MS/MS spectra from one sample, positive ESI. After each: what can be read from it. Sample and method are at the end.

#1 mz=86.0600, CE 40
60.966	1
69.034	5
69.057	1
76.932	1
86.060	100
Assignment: The ion is C4H8NO+. Possibly formed in the source. Elutes at 1549 s.
Peak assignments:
- 69.034 C4H5O+ loss of NH3
- 86.060 precursor

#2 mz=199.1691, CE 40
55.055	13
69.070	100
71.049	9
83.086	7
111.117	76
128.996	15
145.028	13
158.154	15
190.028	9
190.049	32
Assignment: The ion is C12H23O2+. Elutes at 1547 s.
Peak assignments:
- 55.055 C4H7+
- 69.070 C5H9+
- 71.049 C4H7O+
- 83.086 C6H11+
- 111.117 C8H15+ loss of C4H8O2

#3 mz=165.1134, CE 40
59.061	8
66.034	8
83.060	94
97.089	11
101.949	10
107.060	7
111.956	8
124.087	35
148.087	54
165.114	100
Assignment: The ion is C8H13N4+. Elutes at 1551 s.
Peak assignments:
- 59.061 C2H7N2+
- 66.034 C4H4N+ loss of C4H9N3
- 83.060 C4H7N2+ loss of C4H6N2
- 107.060 C6H7N2+ loss of C2H6N2
- 124.087 C6H10N3+ loss of C2H3N
- 148.087 C8H10N3+ loss of NH3
- 165.114 precursor

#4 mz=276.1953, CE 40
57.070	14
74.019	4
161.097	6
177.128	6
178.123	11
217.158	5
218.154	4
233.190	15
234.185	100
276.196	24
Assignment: The ion is C17H26NO2+. Elutes at 1547 s.
Peak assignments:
- 57.070 C4H9+
- 161.097 C11H13O+
- 177.128 C12H17O+ loss of C5H9NO
- 178.123 C11H16NO+ loss of C6H10O
- 217.158 C15H21O+ loss of C2H5NO
- 218.154 C14H20NO+ loss of C3H6O
- 233.190 C16H25O+ loss of HNCO
- 234.185 C15H24NO+ loss of C2H2O
- 276.196 precursor

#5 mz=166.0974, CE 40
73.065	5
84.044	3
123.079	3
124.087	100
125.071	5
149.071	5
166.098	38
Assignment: The ion is C8H12N3O+. Elutes at 1541 s.
Peak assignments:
- 73.065 C4H9O+ loss of C4H3N3
- 124.087 C6H10N3+ loss of C2H2O
- 125.071 C6H9N2O+ loss of C2H3N
- 149.071 C8H9N2O+ loss of NH3
- 166.098 precursor

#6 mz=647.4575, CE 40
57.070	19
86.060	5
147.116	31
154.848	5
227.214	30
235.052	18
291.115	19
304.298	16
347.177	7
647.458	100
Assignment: The ion is C42H64O3P+. Elutes at 1546 s.
Peak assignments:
- 57.070 C4H9+
- 147.116 C11H15+
- 235.052 C12H12O3P+
- 291.115 C16H20O3P+
- 347.177 C20H28O3P+
- 647.458 precursor

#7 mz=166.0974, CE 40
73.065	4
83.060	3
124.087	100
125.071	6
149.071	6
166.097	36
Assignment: The ion is C8H12N3O+. Elutes at 1551 s.
Peak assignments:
- 124.087 C6H10N3+ loss of C2H2O
- 125.071 C6H9N2O+ loss of C2H3N
- 149.071 C8H9N2O+ loss of NH3
- 166.097 precursor

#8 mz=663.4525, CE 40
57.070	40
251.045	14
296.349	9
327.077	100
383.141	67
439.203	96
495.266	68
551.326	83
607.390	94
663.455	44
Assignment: No annotation. Elutes at 1542 s.

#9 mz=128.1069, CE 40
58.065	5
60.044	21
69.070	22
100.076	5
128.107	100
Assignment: The ion is C7H14NO+. Elutes at 1548 s.
Peak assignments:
- 58.065 C3H8N+ loss of C4H6O
- 60.044 C2H6NO+ loss of C5H8
- 69.070 C5H9+ loss of C2H5NO
- 100.076 C5H10NO+ loss of C2H4
- 128.107 precursor
Structure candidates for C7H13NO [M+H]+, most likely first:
- N-cyclopentylacetamide, CC(=O)NC1CCCC1, p=0.17
- 2,4,4-trimethyl-5,6-dihydro-1,3-oxazine, CC1=NC(C)(C)CCO1, p=0.04
- something else, p=0.79

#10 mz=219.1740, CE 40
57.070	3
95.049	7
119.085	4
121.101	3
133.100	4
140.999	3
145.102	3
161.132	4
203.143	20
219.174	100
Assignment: The ion is C15H23O+. Elutes at 1545 s.
Peak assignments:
- 57.070 C4H9+
- 95.049 C6H7O+
- 119.085 C9H11+
- 121.101 C9H13+ loss of C6H10O
- 133.100 C10H13+ loss of C5H10O
- 145.102 C11H13+ loss of C4H10O
- 161.132 C12H17+ loss of C3H6O
- 203.143 C14H19O+ loss of CH4
- 219.174 precursor

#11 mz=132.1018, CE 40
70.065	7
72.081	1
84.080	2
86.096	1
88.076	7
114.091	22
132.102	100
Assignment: [M+H]+ of C6H13NO2. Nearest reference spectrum 4-(2-Hydroxyethyl)morpholine, OCCN1CCOCC1; the fit is partial, so an isomer is as likely. Elutes at 1544 s.
Peak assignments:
- 70.065 C4H8N+ loss of C2H6O2
- 84.080 C5H10N+ loss of CH4O2
- 86.096 C5H12N+ loss of CH2O2
- 88.076 C4H10NO+ loss of C2H4O
- 114.091 C6H12NO+ loss of H2O
- 132.102 precursor

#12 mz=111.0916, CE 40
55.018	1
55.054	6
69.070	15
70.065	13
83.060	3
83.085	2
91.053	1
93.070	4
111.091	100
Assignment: The ion is C6H11N2+. Elutes at 1551 s.
Peak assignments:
- 55.054 C4H7+ loss of C2H4N2
- 69.070 C5H9+ loss of CH2N2
- 70.065 C4H8N+ loss of C2H3N
- 83.060 C4H7N2+ loss of C2H4
- 111.091 precursor

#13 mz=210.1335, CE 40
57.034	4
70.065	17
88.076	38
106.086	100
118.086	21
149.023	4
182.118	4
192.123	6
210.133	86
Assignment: The ion is C8H20NO5+. Elutes at 1541 s.
Peak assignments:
- 70.065 C4H8N+
- 88.076 C4H10NO+
- 106.086 C4H12NO2+
- 118.086 C5H12NO2+ loss of C3H8O3
- 192.123 C8H18NO4+ loss of H2O
- 210.133 precursor

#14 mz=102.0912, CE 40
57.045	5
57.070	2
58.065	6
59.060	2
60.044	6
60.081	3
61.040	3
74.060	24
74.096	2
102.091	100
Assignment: The ion is C5H12NO+. Elutes at 1550 s.
Peak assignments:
- 57.070 C4H9+ loss of CH3NO
- 58.065 C3H8N+ loss of C2H4O
- 60.044 C2H6NO+ loss of C3H6
- 60.081 C3H10N+ loss of C2H2O
- 74.060 C3H8NO+ loss of C2H4
- 74.096 C4H12N+ loss of CO
- 102.091 precursor

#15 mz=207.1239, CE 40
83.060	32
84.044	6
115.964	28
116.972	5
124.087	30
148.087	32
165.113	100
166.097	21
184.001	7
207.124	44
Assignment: The ion is C10H15N4O+. Elutes at 1542 s.
Peak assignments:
- 83.060 C4H7N2+
- 84.044 C4H6NO+
- 124.087 C6H10N3+ loss of C4H5NO
- 148.087 C8H10N3+ loss of C2H5NO
- 165.113 C8H13N4+ loss of C2H2O
- 166.097 C8H12N3O+ loss of C2H3N
- 207.124 precursor

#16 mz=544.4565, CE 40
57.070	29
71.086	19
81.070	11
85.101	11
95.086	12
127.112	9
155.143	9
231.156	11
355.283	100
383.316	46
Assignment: C31H62NO6+; most likely C31H58O6 as [M+NH4]+. No structure assigned. Elutes at 1543 s.
Peak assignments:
- 57.070 C4H9+
- 71.086 C5H11+
- 81.070 C6H9+
- 85.101 C6H13+
- 95.086 C7H11+
- 127.112 C8H15O+
- 155.143 C10H19O+
- 355.283 C21H39O4+
- 383.316 C23H43O4+

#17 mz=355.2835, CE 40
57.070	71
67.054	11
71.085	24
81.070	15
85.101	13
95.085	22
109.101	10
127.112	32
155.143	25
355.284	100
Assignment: The ion is C21H39O4+. Possibly formed in the source. Elutes at 1547 s.
Peak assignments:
- 57.070 C4H9+
- 67.054 C5H7+
- 71.085 C5H11+
- 81.070 C6H9+
- 85.101 C6H13+
- 95.085 C7H11+
- 109.101 C8H13+
- 127.112 C8H15O+
- 155.143 C10H19O+
- 355.284 precursor

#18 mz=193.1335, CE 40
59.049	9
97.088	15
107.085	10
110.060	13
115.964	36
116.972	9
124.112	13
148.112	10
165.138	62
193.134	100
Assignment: The ion is C11H17N2O+. Elutes at 1544 s.
Peak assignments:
- 59.049 C3H7O+
- 107.085 C8H11+ loss of C3H6N2O
- 110.060 C6H8NO+ loss of C5H9N
- 124.112 C8H14N+ loss of C3H3NO
- 148.112 C10H14N+ loss of CH3NO
- 165.138 C10H17N2+ loss of CO
- 193.134 precursor

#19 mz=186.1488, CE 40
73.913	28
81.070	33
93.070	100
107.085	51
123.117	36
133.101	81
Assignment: The ion is C10H20NO2+. Elutes at 1542 s.
Peak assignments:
- 81.070 C6H9+
- 93.070 C7H9+ loss of C3H11NO2
- 107.085 C8H11+ loss of C2H9NO2
- 123.117 C9H15+ loss of CH5NO2
- 133.101 C10H13+ loss of 2 H2O + NH3

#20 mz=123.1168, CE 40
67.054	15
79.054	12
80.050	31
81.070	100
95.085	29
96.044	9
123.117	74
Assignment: The ion is C9H15+. Elutes at 1543 s.
Peak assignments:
- 67.054 C5H7+ loss of C4H8
- 79.054 C6H7+ loss of C3H8
- 81.070 C6H9+ loss of C3H6
- 95.085 C7H11+ loss of C2H4
- 123.117 precursor

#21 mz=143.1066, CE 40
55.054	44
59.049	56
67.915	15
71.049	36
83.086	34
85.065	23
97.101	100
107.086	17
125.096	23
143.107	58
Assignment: C8H15O2+; most likely C8H14O2 as [M+H]+. No structure assigned. Elutes at 1546 s.
Peak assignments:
- 55.054 C4H7+ loss of C4H8O2
- 59.049 C3H7O+ loss of C5H8O
- 71.049 C4H7O+ loss of C4H8O
- 83.086 C6H11+ loss of C2H4O2
- 85.065 C5H9O+ loss of C3H6O
- 97.101 C7H13+ loss of CH2O2
- 107.086 C8H11+ loss of 2 H2O
- 125.096 C8H13O+ loss of H2O
- 143.107 precursor

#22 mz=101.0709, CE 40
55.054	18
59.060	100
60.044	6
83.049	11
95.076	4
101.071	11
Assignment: C4H9N2O+; most likely C4H8N2O as [M+H]+. No structure assigned. Elutes at 1543 s.
Peak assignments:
- 59.060 C2H7N2+ loss of C2H2O
- 60.044 C2H6NO+ loss of C2H3N
- 101.071 precursor

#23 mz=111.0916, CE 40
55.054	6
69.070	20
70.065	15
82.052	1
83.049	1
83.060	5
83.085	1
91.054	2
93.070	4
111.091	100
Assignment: The ion is C6H11N2+. Elutes at 1541 s.
Peak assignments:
- 55.054 C4H7+ loss of C2H4N2
- 69.070 C5H9+ loss of CH2N2
- 70.065 C4H8N+ loss of C2H3N
- 83.060 C4H7N2+ loss of C2H4
- 111.091 precursor

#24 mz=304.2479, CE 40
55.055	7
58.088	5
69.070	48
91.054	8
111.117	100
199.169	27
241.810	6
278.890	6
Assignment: The ion is C16H34NO4+. Elutes at 1551 s.
Peak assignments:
- 55.055 C4H7+
- 69.070 C5H9+
- 91.054 C7H7+
- 111.117 C8H15+
- 199.169 C12H23O2+

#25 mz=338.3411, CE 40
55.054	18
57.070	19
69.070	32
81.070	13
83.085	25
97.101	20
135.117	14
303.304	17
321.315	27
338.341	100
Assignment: FA 22:1 amide, C22H43NO, [M+H]+ (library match). Elutes at 1550 s.
Peak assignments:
- 55.054 C4H7+
- 57.070 C4H9+
- 69.070 C5H9+
- 81.070 C6H9+
- 83.085 C6H11+
- 97.101 C7H13+
- 135.117 C10H15+
- 303.304 C22H39+ loss of H2O + NH3
- 321.315 C22H41O+ loss of NH3
- 338.341 precursor

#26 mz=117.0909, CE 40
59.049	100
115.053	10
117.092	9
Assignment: The ion is C6H13O2+. Elutes at 1547 s.
Peak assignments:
- 59.049 C3H7O+ loss of C3H6O
- 117.092 precursor

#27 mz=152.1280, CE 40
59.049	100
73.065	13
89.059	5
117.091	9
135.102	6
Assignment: C6H18NO3+; most likely C6H14O3 as [M+NH4]+. No structure assigned. Elutes at 1545 s.
Peak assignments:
- 59.049 C3H7O+ loss of C3H11NO2
- 73.065 C4H9O+ loss of C2H9NO2
- 89.059 C4H9O2+ loss of C2H9NO
- 117.091 C6H13O2+ loss of H2O + NH3
- 135.102 C6H15O3+ loss of NH3

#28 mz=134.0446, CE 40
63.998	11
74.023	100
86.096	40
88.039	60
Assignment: C4H7NO4, seen as [M+H]+; assigned to Aspartic acid, NC(CC(=O)O)C(=O)O. Elutes at 1546 s.
Peak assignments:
- 74.023 C2H4NO2+ loss of C2H4O2
- 88.039 C3H6NO2+ loss of CH2O2
Structure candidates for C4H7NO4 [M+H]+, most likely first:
- Aspartic acid, NC(CC(=O)O)C(=O)O, p=0.96
- something else, p=0.04

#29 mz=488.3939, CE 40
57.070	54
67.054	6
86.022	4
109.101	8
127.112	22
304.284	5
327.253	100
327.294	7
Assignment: The ion is C27H54NO6+. Elutes at 1548 s.
Peak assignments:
- 57.070 C4H9+
- 67.054 C5H7+
- 109.101 C8H13+
- 127.112 C8H15O+
- 304.284 C17H38NO3+
- 327.253 C19H35O4+

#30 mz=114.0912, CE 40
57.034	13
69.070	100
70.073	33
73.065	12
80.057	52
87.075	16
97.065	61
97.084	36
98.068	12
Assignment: The ion is C6H12NO+. Elutes at 1544 s.
Peak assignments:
- 57.034 C3H5O+ loss of C3H7N
- 69.070 C5H9+ loss of CH3NO
- 73.065 C4H9O+ loss of C2H3N
- 97.065 C6H9O+ loss of NH3

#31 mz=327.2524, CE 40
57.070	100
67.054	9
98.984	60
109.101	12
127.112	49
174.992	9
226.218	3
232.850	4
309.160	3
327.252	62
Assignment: The ion is C19H35O4+. Possibly formed in the source. Elutes at 1548 s.
Peak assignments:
- 57.070 C4H9+
- 67.054 C5H7+
- 109.101 C8H13+
- 127.112 C8H15O+
- 327.252 precursor

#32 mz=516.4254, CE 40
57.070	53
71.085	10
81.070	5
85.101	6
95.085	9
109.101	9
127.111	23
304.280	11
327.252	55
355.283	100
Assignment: C29H58NO6+; most likely C29H54O6 as [M+NH4]+. No structure assigned. Elutes at 1543 s.
Peak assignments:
- 57.070 C4H9+
- 71.085 C5H11+
- 81.070 C6H9+
- 85.101 C6H13+
- 95.085 C7H11+
- 109.101 C8H13+
- 127.111 C8H15O+
- 327.252 C19H35O4+
- 355.283 C21H39O4+

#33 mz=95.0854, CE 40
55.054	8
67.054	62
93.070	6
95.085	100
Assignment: The ion is C7H11+. Elutes at 1550 s.
Peak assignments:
- 55.054 C4H7+ loss of C3H4
- 67.054 C5H7+ loss of C2H4
- 95.085 precursor

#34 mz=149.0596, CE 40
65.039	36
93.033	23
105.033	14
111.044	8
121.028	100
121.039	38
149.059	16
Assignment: The ion is C9H9O2+. Elutes at 1545 s.
Peak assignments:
- 65.039 C5H5+ loss of C4H4O2
- 93.033 C6H5O+ loss of C3H4O
- 105.033 C7H5O+ loss of C2H4O
- 111.044 C6H7O2+ loss of C3H2
- 121.028 C7H5O2+ loss of C2H4
- 149.059 precursor
Structure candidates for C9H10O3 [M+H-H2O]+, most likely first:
- Ethyl salicylate, CCOC(=O)c1ccccc1O, p=0.20
- 2-Ethoxybenzoic acid, CCOc1ccccc1C(=O)O, p=0.03
- something else, p=0.77

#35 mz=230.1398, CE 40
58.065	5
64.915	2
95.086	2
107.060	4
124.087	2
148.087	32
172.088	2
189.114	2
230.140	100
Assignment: The ion is C12H16N5+. Elutes at 1549 s.
Peak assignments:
- 58.065 C3H8N+
- 95.086 C7H11+
- 107.060 C6H7N2+
- 124.087 C6H10N3+
- 148.087 C8H10N3+ loss of C4H6N2
- 189.114 C10H13N4+ loss of C2H3N
- 230.140 precursor

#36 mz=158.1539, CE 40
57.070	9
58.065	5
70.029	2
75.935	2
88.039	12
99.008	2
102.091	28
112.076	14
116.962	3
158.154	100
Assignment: C9H20NO+; most likely C9H19NO as [M+H]+. No structure assigned. Elutes at 1549 s.
Peak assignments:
- 57.070 C4H9+
- 58.065 C3H8N+
- 102.091 C5H12NO+ loss of C4H8
- 158.154 precursor

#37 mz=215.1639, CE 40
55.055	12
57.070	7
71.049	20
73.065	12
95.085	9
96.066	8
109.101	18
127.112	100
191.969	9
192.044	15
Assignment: The ion is C12H23O3+. Elutes at 1549 s.
Peak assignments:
- 55.055 C4H7+
- 57.070 C4H9+
- 71.049 C4H7O+
- 73.065 C4H9O+
- 95.085 C7H11+
- 109.101 C8H13+
- 127.112 C8H15O+ loss of C4H8O2

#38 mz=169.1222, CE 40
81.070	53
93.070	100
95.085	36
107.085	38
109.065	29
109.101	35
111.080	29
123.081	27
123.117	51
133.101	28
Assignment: C10H17O2+; most likely C10H16O2 as [M+H]+. No structure assigned. Elutes at 1542 s.
Peak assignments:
- 81.070 C6H9+ loss of C4H8O2
- 93.070 C7H9+ loss of C3H8O2
- 95.085 C7H11+ loss of C3H6O2
- 107.085 C8H11+ loss of C2H6O2
- 109.065 C7H9O+ loss of C3H8O
- 109.101 C8H13+ loss of C2H4O2
- 111.080 C7H11O+ loss of C3H6O
- 123.081 C8H11O+ loss of C2H6O
- 123.117 C9H15+ loss of CH2O2
- 133.101 C10H13+ loss of 2 H2O

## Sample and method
MS platform: Thermo Q Exactive HF-X Orbitrap
Method: data-dependent MS/MS, positive mode
Run type: pooled QC
Run details: chromatography: HILIC; SeQuant ZIC- pHILIC (150 x 2.1mm,5um); material: Brain
Data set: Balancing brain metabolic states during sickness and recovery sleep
